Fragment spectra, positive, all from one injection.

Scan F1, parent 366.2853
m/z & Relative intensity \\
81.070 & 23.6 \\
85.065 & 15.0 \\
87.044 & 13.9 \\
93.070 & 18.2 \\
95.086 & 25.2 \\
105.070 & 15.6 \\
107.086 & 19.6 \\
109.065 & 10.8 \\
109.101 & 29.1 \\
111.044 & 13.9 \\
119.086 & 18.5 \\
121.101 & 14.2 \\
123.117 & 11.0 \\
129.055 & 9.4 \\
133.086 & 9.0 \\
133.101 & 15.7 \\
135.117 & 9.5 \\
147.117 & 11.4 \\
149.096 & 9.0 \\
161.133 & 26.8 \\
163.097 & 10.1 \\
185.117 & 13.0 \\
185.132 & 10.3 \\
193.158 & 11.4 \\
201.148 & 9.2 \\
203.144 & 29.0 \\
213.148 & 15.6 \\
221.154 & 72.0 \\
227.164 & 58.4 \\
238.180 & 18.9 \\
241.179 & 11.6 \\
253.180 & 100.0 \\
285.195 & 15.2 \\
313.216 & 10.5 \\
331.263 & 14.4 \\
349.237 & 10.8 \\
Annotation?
Ion formula C18H40NO6+; adduct and structure open. Another ion of the same compound would help confirm this. Confidence 0.92. Retention 625 s.

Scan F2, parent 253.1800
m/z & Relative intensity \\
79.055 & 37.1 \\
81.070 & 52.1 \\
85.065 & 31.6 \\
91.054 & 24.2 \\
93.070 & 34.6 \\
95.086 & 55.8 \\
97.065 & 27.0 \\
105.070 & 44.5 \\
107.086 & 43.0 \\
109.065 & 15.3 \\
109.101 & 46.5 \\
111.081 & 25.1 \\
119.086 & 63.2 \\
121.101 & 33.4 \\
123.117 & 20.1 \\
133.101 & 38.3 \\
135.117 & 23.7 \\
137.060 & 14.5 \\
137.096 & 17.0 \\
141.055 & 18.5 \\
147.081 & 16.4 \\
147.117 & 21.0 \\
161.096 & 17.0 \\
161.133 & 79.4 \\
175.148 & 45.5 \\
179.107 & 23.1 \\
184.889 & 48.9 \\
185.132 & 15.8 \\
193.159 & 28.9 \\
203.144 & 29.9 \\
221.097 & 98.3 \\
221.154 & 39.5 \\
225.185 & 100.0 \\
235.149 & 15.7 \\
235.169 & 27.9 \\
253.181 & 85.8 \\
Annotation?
Ion formula C15H25O3+; adduct and structure open. Confidence 1.00. Retention 633 s.

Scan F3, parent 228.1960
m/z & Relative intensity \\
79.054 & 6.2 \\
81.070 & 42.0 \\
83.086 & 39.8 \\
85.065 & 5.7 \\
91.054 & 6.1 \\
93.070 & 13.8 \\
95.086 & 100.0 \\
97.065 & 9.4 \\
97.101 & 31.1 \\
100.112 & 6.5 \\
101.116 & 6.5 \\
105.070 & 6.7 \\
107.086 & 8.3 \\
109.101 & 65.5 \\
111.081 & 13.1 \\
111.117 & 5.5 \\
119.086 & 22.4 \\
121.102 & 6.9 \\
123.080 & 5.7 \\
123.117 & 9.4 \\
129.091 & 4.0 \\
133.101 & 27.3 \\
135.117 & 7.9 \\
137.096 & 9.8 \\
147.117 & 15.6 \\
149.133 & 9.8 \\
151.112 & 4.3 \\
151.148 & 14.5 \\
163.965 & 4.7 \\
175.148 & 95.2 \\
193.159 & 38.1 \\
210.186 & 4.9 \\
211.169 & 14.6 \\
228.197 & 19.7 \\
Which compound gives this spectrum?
Ion formula C13H26NO2+; adduct and structure open. Class: Fatty Acyls. Confidence 1.00. Retention 619 s.

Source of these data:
Source given for the study: environmental samples
MS platform: Q Exactive
Study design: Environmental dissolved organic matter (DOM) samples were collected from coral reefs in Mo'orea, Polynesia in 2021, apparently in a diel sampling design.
Setting: coral reef
Material: reef water dissolved organic matter
Dataset: Moorea2021 Diel PearlJam Recharge
Tags: Coral reefs, DOM
